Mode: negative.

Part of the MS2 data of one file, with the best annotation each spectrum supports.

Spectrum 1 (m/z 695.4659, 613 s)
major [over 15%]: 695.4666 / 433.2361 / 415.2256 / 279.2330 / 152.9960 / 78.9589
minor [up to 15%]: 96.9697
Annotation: phosphatidic acid; PA 18:2_18:2; C39H69O8P; [M-H]-.
Assigned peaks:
  695.4666 C39H68O8P- (precursor)
  433.2361 C21H38O7P-
  415.2256 C21H36O6P-
  279.2330 C18H31O2-
  152.9960 C3H6O5P-
  96.9697 H2O4P-
  78.9589 O3P-

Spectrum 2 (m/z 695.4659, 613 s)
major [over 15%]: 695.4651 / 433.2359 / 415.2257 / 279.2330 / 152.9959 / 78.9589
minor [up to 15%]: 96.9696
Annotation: Head-group and chain ions give phosphatidic acid: PA 18:2_18:2, C39H69O8P, [M-H]-.
Assigned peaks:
  695.4651 C39H68O8P- (precursor)
  433.2359 C21H38O7P-
  415.2257 C21H36O6P-
  279.2330 C18H31O2-
  152.9959 C3H6O5P-
  96.9696 H2O4P-
  78.9589 O3P-

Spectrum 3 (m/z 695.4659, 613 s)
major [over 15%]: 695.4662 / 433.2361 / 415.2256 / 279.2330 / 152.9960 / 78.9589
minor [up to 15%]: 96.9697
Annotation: Level 3: PA 18:2_18:2 | C39H69O8P | [M-H]-.
Assigned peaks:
  695.4662 C39H68O8P- (precursor)
  433.2361 C21H38O7P-
  415.2256 C21H36O6P-
  279.2330 C18H31O2-
  152.9960 C3H6O5P-
  96.9697 H2O4P-
  78.9589 O3P-

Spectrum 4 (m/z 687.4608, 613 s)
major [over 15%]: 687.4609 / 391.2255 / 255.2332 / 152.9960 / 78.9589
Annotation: [M-H]- of PA 34:2;O, C37H69O9P.
Assigned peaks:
  687.4609 C37H68O9P- (precursor)
  391.2255 C19H36O6P-
  255.2332 C16H31O2-
  152.9960 C3H6O5P-
  78.9589 O3P-

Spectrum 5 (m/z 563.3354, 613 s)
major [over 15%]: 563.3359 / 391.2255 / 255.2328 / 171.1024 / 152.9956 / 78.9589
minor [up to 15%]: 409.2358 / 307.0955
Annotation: Composition C28H52O9P-; not identified further.
Assigned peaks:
  563.3359 C28H52O9P- (precursor)
  409.2358 C19H38O7P-
  391.2255 C19H36O6P-
  307.0955 C12H20O7P-
  255.2328 C16H31O2-
  171.1024 C9H15O3-
  152.9956 C3H6O5P-
  78.9589 O3P-

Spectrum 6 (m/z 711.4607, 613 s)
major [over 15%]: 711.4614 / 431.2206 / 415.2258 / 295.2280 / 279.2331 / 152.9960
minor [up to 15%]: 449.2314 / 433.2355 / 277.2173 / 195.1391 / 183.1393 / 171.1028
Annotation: Composition C39H68O9P-; not identified further.
Assigned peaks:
  711.4614 C39H68O9P- (precursor)
  449.2314 C21H38O8P-
  433.2355 C21H38O7P-
  431.2206 C21H36O7P-
  415.2258 C21H36O6P-
  295.2280 C18H31O3-
  279.2331 C18H31O2-
  277.2173 C18H29O2-
  195.1391 C12H19O2-
  183.1393 C11H19O2-
  171.1028 C9H15O3-
  152.9960 C3H6O5P-

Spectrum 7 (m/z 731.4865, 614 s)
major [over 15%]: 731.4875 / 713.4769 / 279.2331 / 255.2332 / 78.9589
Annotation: Likely formula C39H73O10P ([M-H]-, ion C39H72O10P-).
Assigned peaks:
  731.4875 C39H72O10P- (precursor)
  713.4769 C39H70O9P-
  279.2331 C18H31O2-
  255.2332 C16H31O2-
  78.9589 O3P-

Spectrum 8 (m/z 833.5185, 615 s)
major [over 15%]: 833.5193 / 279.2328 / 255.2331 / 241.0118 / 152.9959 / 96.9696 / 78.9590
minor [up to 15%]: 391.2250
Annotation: Head-group and chain ions give phosphatidylinositol: PI 16:0_18:2, C43H79O13P, [M-H]-.
Assigned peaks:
  833.5193 C43H78O13P- (precursor)
  391.2250 C19H36O6P-
  279.2328 C18H31O2-
  255.2331 C16H31O2-
  241.0118 C6H10O8P-
  152.9959 C3H6O5P-
  96.9696 H2O4P-
  78.9590 O3P-

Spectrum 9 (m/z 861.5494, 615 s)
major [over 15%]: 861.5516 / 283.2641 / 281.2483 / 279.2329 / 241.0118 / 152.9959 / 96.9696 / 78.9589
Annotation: Level 3: PI 36:2 | C45H83O13P | [M-H]-.
Assigned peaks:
  861.5516 C45H82O13P- (precursor)
  283.2641 C18H35O2-
  281.2483 C18H33O2-
  279.2329 C18H31O2-
  241.0118 C6H10O8P-
  152.9959 C3H6O5P-
  96.9696 H2O4P-
  78.9589 O3P-

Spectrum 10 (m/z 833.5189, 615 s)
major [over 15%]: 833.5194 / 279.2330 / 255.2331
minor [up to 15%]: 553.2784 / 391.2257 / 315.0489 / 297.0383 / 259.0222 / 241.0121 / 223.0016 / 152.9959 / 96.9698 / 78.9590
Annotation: PI 16:0_18:2, C43H79O13P, [M-H]-; phosphatidylinositol by its class-specific fragments. Double-bond positions are not determined.
Assigned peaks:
  833.5194 C43H78O13P- (precursor)
  553.2784 C25H46O11P-
  391.2257 C19H36O6P-
  279.2330 C18H31O2-
  259.0222 C6H12O9P-
  255.2331 C16H31O2-
  241.0121 C6H10O8P-
  223.0016 C6H8O7P-
  152.9959 C3H6O5P-
  96.9698 H2O4P-
  78.9590 O3P-

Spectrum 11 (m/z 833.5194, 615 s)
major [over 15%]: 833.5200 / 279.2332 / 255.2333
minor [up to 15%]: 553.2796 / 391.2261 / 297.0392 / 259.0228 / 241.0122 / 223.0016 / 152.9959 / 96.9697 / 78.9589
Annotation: Lipid: PI 16:0_18:2 (C43H79O13P, [M-H]-).
Assigned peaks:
  833.5200 C43H78O13P- (precursor)
  553.2796 C25H46O11P-
  391.2261 C19H36O6P-
  279.2332 C18H31O2-
  259.0228 C6H12O9P-
  255.2333 C16H31O2-
  241.0122 C6H10O8P-
  223.0016 C6H8O7P-
  152.9959 C3H6O5P-
  96.9697 H2O4P-
  78.9589 O3P-

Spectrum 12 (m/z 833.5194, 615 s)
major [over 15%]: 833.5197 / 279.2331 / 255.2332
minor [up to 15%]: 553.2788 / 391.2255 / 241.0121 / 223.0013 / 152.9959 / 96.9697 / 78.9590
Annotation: Head-group and chain ions give phosphatidylinositol: PI 16:0_18:2, C43H79O13P, [M-H]-. Double-bond positions are not determined.
Assigned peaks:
  833.5197 C43H78O13P- (precursor)
  553.2788 C25H46O11P-
  391.2255 C19H36O6P-
  279.2331 C18H31O2-
  255.2332 C16H31O2-
  241.0121 C6H10O8P-
  223.0013 C6H8O7P-
  152.9959 C3H6O5P-
  96.9697 H2O4P-
  78.9590 O3P-

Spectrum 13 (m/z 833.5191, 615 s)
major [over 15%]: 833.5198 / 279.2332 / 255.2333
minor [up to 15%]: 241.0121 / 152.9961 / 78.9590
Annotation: PI 16:0_18:2, C43H79O13P, [M-H]-; phosphatidylinositol by its class-specific fragments. Chain lengths come from the fragments; sn-positions and double-bond positions are open.
Assigned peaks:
  833.5198 C43H78O13P- (precursor)
  279.2332 C18H31O2-
  255.2333 C16H31O2-
  241.0121 C6H10O8P-
  152.9961 C3H6O5P-
  78.9590 O3P-

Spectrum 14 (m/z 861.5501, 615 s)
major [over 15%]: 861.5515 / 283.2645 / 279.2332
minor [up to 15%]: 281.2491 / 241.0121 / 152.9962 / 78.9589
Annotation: phosphatidylinositol; PI 18:0_18:2; C45H83O13P; [M-H]-.
Assigned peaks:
  861.5515 C45H82O13P- (precursor)
  283.2645 C18H35O2-
  281.2491 C18H33O2-
  279.2332 C18H31O2-
  241.0121 C6H10O8P-
  152.9962 C3H6O5P-
  78.9589 O3P-

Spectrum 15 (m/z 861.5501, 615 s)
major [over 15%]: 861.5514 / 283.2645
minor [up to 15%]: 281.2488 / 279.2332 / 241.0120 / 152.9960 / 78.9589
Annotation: Lipid: PI 18:0_18:2 (C45H83O13P, [M-H]-).
Assigned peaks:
  861.5514 C45H82O13P- (precursor)
  283.2645 C18H35O2-
  281.2488 C18H33O2-
  279.2332 C18H31O2-
  241.0120 C6H10O8P-
  152.9960 C3H6O5P-
  78.9589 O3P-

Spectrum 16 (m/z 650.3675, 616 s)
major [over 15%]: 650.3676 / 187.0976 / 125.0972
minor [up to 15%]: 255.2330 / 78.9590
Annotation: Likely formula C31H58NO11P ([M-H]-, ion C31H57NO11P-).
Assigned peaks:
  650.3676 C31H57NO11P- (precursor)
  255.2330 C16H31O2-
  187.0976 C9H15O4-
  125.0972 C8H13O-
  78.9590 O3P-
Chance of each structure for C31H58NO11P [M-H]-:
  19% CCCCCCCCCCCCCCCC(=O)OCC(COP(=O)(O)OCCNC=O)OC(=O)CCCCCCCC(=O)O (in silico)
  81% none of these

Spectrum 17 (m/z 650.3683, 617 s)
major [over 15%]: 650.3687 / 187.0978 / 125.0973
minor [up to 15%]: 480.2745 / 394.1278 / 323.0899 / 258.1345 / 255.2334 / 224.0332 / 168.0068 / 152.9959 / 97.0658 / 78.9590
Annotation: Likely formula C31H58NO11P ([M-H]-, ion C31H57NO11P-).
Assigned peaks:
  650.3687 C31H57NO11P- (precursor)
  394.1278 C15H25NO9P-
  255.2334 C16H31O2-
  187.0978 C9H15O4-
  168.0068 C3H7NO5P-
  152.9959 C3H6O5P-
  125.0973 C8H13O-
  78.9590 O3P-
Chance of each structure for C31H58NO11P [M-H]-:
  19% CCCCCCCCCCCCCCCC(=O)OCC(COP(=O)(O)OCCNC=O)OC(=O)CCCCCCCC(=O)O (in silico)
  81% none of these

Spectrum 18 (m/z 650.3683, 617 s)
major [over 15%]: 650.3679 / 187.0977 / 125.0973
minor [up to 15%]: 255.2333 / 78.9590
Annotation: Likely formula C31H58NO11P ([M-H]-, ion C31H57NO11P-).
Assigned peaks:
  650.3679 C31H57NO11P- (precursor)
  255.2333 C16H31O2-
  187.0977 C9H15O4-
  125.0973 C8H13O-
  78.9590 O3P-
Chance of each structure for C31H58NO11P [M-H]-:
  19% CCCCCCCCCCCCCCCC(=O)OCC(COP(=O)(O)OCCNC=O)OC(=O)CCCCCCCC(=O)O (in silico)
  81% none of these

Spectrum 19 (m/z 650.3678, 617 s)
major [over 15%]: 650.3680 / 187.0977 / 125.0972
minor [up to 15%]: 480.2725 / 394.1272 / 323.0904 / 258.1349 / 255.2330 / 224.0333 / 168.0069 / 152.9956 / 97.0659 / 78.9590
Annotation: Likely formula C31H58NO11P ([M-H]-, ion C31H57NO11P-). Likely class: Glycerophospholipids.
Assigned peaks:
  650.3680 C31H57NO11P- (precursor)
  394.1272 C15H25NO9P-
  255.2330 C16H31O2-
  224.0333 C6H11NO6P-
  187.0977 C9H15O4-
  168.0069 C3H7NO5P-
  152.9956 C3H6O5P-
  125.0972 C8H13O-
  78.9590 O3P-
Chance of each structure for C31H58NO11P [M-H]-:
  19% CCCCCCCCCCCCCCCC(=O)OCC(COP(=O)(O)OCCNC=O)OC(=O)CCCCCCCC(=O)O (in silico)
  81% none of these

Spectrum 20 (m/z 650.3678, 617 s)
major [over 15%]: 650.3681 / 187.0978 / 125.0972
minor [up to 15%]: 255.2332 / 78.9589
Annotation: Likely formula C31H58NO11P ([M-H]-, ion C31H57NO11P-). Likely class: Glycerophospholipids.
Assigned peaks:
  650.3681 C31H57NO11P- (precursor)
  255.2332 C16H31O2-
  187.0978 C9H15O4-
  125.0972 C8H13O-
  78.9589 O3P-
Chance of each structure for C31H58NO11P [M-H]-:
  19% CCCCCCCCCCCCCCCC(=O)OCC(COP(=O)(O)OCCNC=O)OC(=O)CCCCCCCC(=O)O (in silico)
  81% none of these

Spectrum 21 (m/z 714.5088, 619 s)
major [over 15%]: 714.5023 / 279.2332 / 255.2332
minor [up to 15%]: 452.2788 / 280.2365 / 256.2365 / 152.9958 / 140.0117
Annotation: PE 16:0_18:2, C39H74NO8P, [M-H]-; phosphatidylethanolamine by its class-specific fragments.
Assigned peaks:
  714.5023 C39H73NO8P- (precursor)
  279.2332 C18H31O2-
  255.2332 C16H31O2-

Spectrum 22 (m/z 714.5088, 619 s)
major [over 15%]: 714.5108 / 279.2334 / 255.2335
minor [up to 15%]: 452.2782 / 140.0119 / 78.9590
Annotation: Fragments are those of a phosphatidylethanolamine. Mass fits PE 16:0_18:2, C39H74NO8P, as [M-H]-.
Assigned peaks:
  714.5108 C39H73NO8P- (precursor)
  452.2782 C21H43NO7P-
  279.2334 C18H31O2-
  255.2335 C16H31O2-

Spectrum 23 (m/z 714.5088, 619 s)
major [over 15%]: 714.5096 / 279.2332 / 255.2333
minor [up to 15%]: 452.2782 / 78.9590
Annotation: Likely formula C39H74NO8P ([M-H]-, ion C39H73NO8P-).
Assigned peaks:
  714.5096 C39H73NO8P- (precursor)
  452.2782 C21H43NO7P-
  279.2332 C18H31O2-
  255.2333 C16H31O2-

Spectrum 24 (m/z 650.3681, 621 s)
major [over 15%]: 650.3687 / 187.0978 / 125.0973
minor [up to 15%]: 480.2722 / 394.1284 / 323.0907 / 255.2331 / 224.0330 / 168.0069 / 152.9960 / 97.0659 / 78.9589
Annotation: Likely formula C31H58NO11P ([M-H]-, ion C31H57NO11P-). Likely class: Glycerophospholipids.
Assigned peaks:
  650.3687 C31H57NO11P- (precursor)
  394.1284 C15H25NO9P-
  323.0907 C12H20O8P-
  255.2331 C16H31O2-
  224.0330 C6H11NO6P-
  187.0978 C9H15O4-
  168.0069 C3H7NO5P-
  152.9960 C3H6O5P-
  125.0973 C8H13O-
  78.9589 O3P-
Chance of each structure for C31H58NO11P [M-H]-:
  19% CCCCCCCCCCCCCCCC(=O)OCC(COP(=O)(O)OCCNC=O)OC(=O)CCCCCCCC(=O)O (in silico)
  81% none of these

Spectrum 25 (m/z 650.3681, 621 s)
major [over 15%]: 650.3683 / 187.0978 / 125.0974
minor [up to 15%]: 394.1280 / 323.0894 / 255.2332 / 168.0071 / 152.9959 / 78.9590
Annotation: Likely formula C31H58NO11P ([M-H]-, ion C31H57NO11P-).
Assigned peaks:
  650.3683 C31H57NO11P- (precursor)
  394.1280 C15H25NO9P-
  255.2332 C16H31O2-
  187.0978 C9H15O4-
  168.0071 C3H7NO5P-
  152.9959 C3H6O5P-
  125.0974 C8H13O-
  78.9590 O3P-
Chance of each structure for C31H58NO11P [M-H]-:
  19% CCCCCCCCCCCCCCCC(=O)OCC(COP(=O)(O)OCCNC=O)OC(=O)CCCCCCCC(=O)O (in silico)
  81% none of these

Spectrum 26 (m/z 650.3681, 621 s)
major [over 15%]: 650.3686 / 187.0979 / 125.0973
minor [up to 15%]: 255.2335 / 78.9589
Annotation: Likely formula C31H58NO11P ([M-H]-, ion C31H57NO11P-).
Assigned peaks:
  650.3686 C31H57NO11P- (precursor)
  255.2335 C16H31O2-
  187.0979 C9H15O4-
  125.0973 C8H13O-
  78.9589 O3P-
Chance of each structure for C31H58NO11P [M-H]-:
  19% CCCCCCCCCCCCCCCC(=O)OCC(COP(=O)(O)OCCNC=O)OC(=O)CCCCCCCC(=O)O (in silico)
  81% none of these

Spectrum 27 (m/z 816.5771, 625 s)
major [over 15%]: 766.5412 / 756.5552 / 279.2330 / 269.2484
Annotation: Composition C44H83NO10P-; not identified further.
Assigned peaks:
  766.5412 C43H77NO8P-
  756.5552 C42H79NO8P-
  279.2330 C18H31O2-
  269.2484 C17H33O2-

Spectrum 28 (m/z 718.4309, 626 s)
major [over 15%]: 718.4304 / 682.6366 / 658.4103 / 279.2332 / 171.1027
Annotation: Composition C36H65NO11P-; not identified further.
Assigned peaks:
  718.4304 C36H65NO11P- (precursor)
  658.4103 C34H61NO9P-
  279.2332 C18H31O2-
  171.1027 C9H15O3-

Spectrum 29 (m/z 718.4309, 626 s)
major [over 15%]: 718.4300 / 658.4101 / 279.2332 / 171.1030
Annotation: Composition C36H65NO11P-; not identified further. Likely class: Glycerophospholipids.
Assigned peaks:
  718.4300 C36H65NO11P- (precursor)
  658.4101 C34H61NO9P-
  279.2332 C18H31O2-
  171.1030 C9H15O3-
